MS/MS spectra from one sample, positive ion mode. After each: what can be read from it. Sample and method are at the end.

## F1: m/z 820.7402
(79.054 | 4)[C6H7+] (81.070 | 19)[C6H9+] (83.086 | 14)[C6H11+] (85.101 | 8)[C6H13+] (93.070 | 6)[C7H9+] (95.086 | 30)[C7H11+] (97.101 | 11)[C7H13+] (107.085 | 7)[C8H11+] (109.101 | 18)[C8H13+] (119.086 | 3) (121.102 | 15)[C9H13+] (123.117 | 9)[C9H15+] (135.117 | 14)[C10H15+] (140.092 | 4) (141.127 | 3) (142.037 | 3) (149.133 | 5)[C11H17+] (219.211 | 4) (237.222 | 8)[C16H29O+] (239.237 | 5)[C16H31O+] (350.968 | 3) (364.076 | 3) (426.478 | 3) (547.474 | 40)[C35H63O4+] (549.488 | 100)[C35H65O4+] (575.497 | 3) (740.355 | 4) (751.481 | 4) (761.102 | 4) (808.649 | 3)
What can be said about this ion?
Level 3: TG 48:2 | C51H94O6 | [M+NH4]+. RT = 10.7 min

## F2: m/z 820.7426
(79.055 | 5)[C6H7+] (81.070 | 25)[C6H9+] (83.086 | 17)[C6H11+] (85.101 | 6)[C6H13+] (91.905 | 4) (93.070 | 4)[C7H9+] (95.086 | 28)[C7H11+] (97.101 | 10)[C7H13+] (107.085 | 4) (109.101 | 17)[C8H13+] (111.117 | 4) (121.101 | 13)[C9H13+] (123.117 | 7)[C9H15+] (132.918 | 2) (135.117 | 12)[C10H15+] (137.132 | 5)[C10H17+] (149.132 | 3) (163.148 | 2) (219.211 | 5)[C16H27+] (237.221 | 8)[C16H29O+] (239.237 | 5)[C16H31O+] (311.260 | 2) (313.272 | 3) (523.475 | 3) (547.472 | 34)[C35H63O4+] (549.488 | 100)[C35H65O4+] (575.501 | 4) (671.527 | 2)
Which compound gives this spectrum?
triacylglycerol; TG 48:2; C51H94O6; [M+NH4]+. RT = 10.8 min

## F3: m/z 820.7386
(79.055 | 3) (81.070 | 20)[C6H9+] (83.086 | 15)[C6H11+] (85.101 | 6)[C6H13+] (91.904 | 3) (93.070 | 5)[C7H9+] (95.086 | 20)[C7H11+] (97.101 | 10)[C7H13+] (107.086 | 5)[C8H11+] (109.101 | 12)[C8H13+] (111.117 | 2) (121.101 | 12)[C9H13+] (123.117 | 8)[C9H15+] (135.117 | 9)[C10H15+] (137.133 | 6)[C10H17+] (149.133 | 4) (151.148 | 2) (219.211 | 3) (237.221 | 9)[C16H29O+] (239.237 | 5)[C16H31O+] (313.272 | 3) (521.453 | 3) (523.473 | 3) (547.397 | 3) (547.473 | 31)[C35H63O4+] (549.489 | 100)[C35H65O4+] (575.503 | 8)[C37H67O4+]
Best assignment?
[M+NH4]+ of TG 48:2, C51H94O6 (rule-based lipid annotation). RT = 10.8 min

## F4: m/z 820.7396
(79.055 | 4) (81.070 | 33)[C6H9+] (82.003 | 4) (83.086 | 17)[C6H11+] (85.101 | 12)[C6H13+] (91.054 | 3) (91.901 | 4) (91.906 | 6) (93.070 | 5)[C7H9+] (95.086 | 29)[C7H11+] (97.101 | 13)[C7H13+] (107.086 | 9)[C8H11+] (109.102 | 15)[C8H13+] (111.117 | 5)[C8H15+] (121.101 | 13)[C9H13+] (123.117 | 10)[C9H15+] (135.117 | 8)[C10H15+] (137.133 | 6)[C10H17+] (149.133 | 6)[C11H17+] (186.173 | 3) (239.237 | 7)[C16H31O+] (299.022 | 4) (523.471 | 10)[C33H63O4+] (547.472 | 42)[C35H63O4+] (549.488 | 100)[C35H65O4+] (575.503 | 15)[C37H67O4+] (656.543 | 6)
Annotation?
Lipid: TG 48:2 (C51H94O6, [M+NH4]+). RT = 11.0 min

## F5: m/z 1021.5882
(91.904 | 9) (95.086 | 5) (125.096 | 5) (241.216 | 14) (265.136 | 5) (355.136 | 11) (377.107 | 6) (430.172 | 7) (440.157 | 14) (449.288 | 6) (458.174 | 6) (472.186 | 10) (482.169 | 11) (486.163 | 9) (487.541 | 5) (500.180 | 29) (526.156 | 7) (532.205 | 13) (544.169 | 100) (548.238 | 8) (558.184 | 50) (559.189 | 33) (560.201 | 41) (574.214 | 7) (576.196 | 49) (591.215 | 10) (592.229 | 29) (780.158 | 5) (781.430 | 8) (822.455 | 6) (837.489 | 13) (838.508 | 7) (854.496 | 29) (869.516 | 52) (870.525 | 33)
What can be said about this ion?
No confident match or formula. RT = 11.0 min

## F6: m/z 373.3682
(75.045 | 12)[C3H7O2+] (77.001 | 5) (85.101 | 100)[C6H13+] (87.977 | 13) (93.055 | 20)[C3H9O3+] (99.117 | 10)[C7H15+] (112.040 | 5) (113.133 | 4)[C8H17+] (125.133 | 4)[C9H17+] (243.928 | 5) (334.386 | 5) (337.222 | 5)
Which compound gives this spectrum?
Ion C23H49O3+, likely [M+H]+ of C23H48O3; structure open. RT = 11.3 min

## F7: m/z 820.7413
(79.055 | 5)[C6H7+] (81.070 | 32)[C6H9+] (83.086 | 18)[C6H11+] (85.102 | 9)[C6H13+] (91.902 | 11) (91.907 | 6) (93.070 | 10)[C7H9+] (95.086 | 51)[C7H11+] (97.101 | 13)[C7H13+] (107.086 | 9)[C8H11+] (109.101 | 32)[C8H13+] (111.117 | 7)[C8H15+] (121.101 | 18)[C9H13+] (123.117 | 12)[C9H15+] (135.117 | 8)[C10H15+] (137.132 | 5)[C10H17+] (149.133 | 7)[C11H17+] (175.148 | 6)[C13H19+] (219.211 | 6)[C16H27+] (237.222 | 8)[C16H29O+] (263.239 | 7) (419.433 | 6) (523.473 | 31)[C33H63O4+] (547.473 | 72)[C35H63O4+] (547.552 | 9) (549.488 | 100)[C35H65O4+] (575.503 | 40)[C37H67O4+]
Which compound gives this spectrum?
Level 3: TG 48:2 | C51H94O6 | [M+NH4]+. RT = 11.3 min

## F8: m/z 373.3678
(75.044 | 9)[C3H7O2+] (83.086 | 4) (85.101 | 100)[C6H13+] (87.977 | 8) (93.055 | 17)[C3H9O3+] (97.102 | 3) (99.117 | 11)[C7H15+] (113.133 | 3) (127.148 | 4)[C9H19+] (141.164 | 2) (191.789 | 2) (220.954 | 3) (342.054 | 2)
What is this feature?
The ion is C23H49O3+. RT = 11.4 min

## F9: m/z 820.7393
(81.070 | 44)[C6H9+] (83.086 | 24)[C6H11+] (85.101 | 16)[C6H13+] (91.904 | 8) (93.070 | 10)[C7H9+] (95.086 | 45)[C7H11+] (97.101 | 20)[C7H13+] (107.086 | 10)[C8H11+] (109.101 | 34)[C8H13+] (111.117 | 10)[C8H15+] (121.101 | 18)[C9H13+] (123.117 | 17)[C9H15+] (135.117 | 10)[C10H15+] (204.110 | 6) (237.221 | 10)[C16H29O+] (523.473 | 55)[C33H63O4+] (547.472 | 79)[C35H63O4+] (549.487 | 100)[C35H65O4+] (575.505 | 42)[C37H67O4+] (639.470 | 8) (687.329 | 7) (707.951 | 8)
Annotation?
Level 3: TG 48:2 | C51H94O6 | [M+NH4]+. RT = 11.4 min

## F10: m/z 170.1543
(111.117 | 20)[C8H15+ (C2H5NO lost)] (128.144 | 100)[C8H18N+ (C2H2O lost)] (170.154 | 82)[C10H20NO+ (precursor)]
Annotation?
Ion C10H20NO+, likely [M+H]+ of C10H19NO; structure open. RT = 11.4 min

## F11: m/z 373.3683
(75.045 | 14)[C3H7O2+] (83.086 | 3) (85.101 | 100)[C6H13+] (87.977 | 8) (93.055 | 17)[C3H9O3+] (97.102 | 4) (99.117 | 10)[C7H15+] (113.133 | 4) (127.148 | 5)[C9H19+] (141.164 | 2)
Best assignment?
The ion is C23H49O3+. RT = 11.5 min

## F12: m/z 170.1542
(111.117 | 21)[C8H15+ (C2H5NO lost)] (128.144 | 100)[C8H18N+ (C2H2O lost)] (170.154 | 83)[C10H20NO+ (precursor)]
Best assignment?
Ion C10H20NO+, likely [M+H]+ of C10H19NO; structure open. RT = 11.5 min

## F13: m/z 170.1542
(111.117 | 23)[C8H15+ (C2H5NO lost)] (128.144 | 100)[C8H18N+ (C2H2O lost)] (170.154 | 90)[C10H20NO+ (precursor)]
Which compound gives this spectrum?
Ion C10H20NO+, likely [M+H]+ of C10H19NO; structure open. RT = 11.6 min

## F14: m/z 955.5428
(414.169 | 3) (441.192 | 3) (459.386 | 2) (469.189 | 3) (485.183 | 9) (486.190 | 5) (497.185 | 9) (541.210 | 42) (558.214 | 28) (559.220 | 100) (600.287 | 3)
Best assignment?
Not annotated. RT = 11.6 min

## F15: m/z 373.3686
(75.044 | 16)[C3H7O2+] (85.101 | 100)[C6H13+] (87.977 | 17) (91.904 | 7) (93.055 | 22)[C3H9O3+] (97.102 | 4)[C7H13+] (99.117 | 13)[C7H15+] (113.133 | 10)[C8H17+] (152.965 | 6) (313.299 | 4) (319.248 | 4)
Annotation?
Ion C23H49O3+, likely [M+H]+ of C23H48O3; structure open. RT = 11.6 min

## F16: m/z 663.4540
(327.078 | 23) (383.141 | 38)[C22H24O4P+] (439.204 | 58)[C26H32O4P+] (495.267 | 100)[C30H40O4P+] (551.329 | 57)[C34H48O4P+] (607.392 | 37)[C38H56O4P+ (C4H8 lost)] (663.453 | 8)[C42H64O4P+ (precursor)]
Identity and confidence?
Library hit: Tris(2,4-di-tert-butylphenyl)phosphate; C42H63O4P; [M+H]+; CC(C)(C)c1ccc(OP(=O)(Oc2ccc(C(C)(C)C)cc2C(C)(C)C)Oc2ccc(C(C)(C)C)cc2C(C)(C)C)c(C(C)(C)C)c1. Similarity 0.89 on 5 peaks. RT = 11.8 min

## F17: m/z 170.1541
(111.117 | 21)[C8H15+ (C2H5NO lost)] (128.144 | 100)[C8H18N+ (C2H2O lost)] (170.154 | 77)[C10H20NO+ (precursor)]
Which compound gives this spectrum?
Ion C10H20NO+, likely [M+H]+ of C10H19NO; structure open. RT = 11.9 min

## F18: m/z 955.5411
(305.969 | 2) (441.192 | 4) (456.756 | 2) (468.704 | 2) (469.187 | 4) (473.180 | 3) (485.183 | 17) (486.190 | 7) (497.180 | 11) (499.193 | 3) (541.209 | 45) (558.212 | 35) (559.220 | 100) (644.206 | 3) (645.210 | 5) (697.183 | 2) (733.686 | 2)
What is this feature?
No annotation. RT = 11.9 min

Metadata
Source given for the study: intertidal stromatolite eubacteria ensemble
Acquired on: Q Exactive
Preparation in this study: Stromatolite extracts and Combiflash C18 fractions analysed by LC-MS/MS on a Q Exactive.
Setting: intertidal pool
Project: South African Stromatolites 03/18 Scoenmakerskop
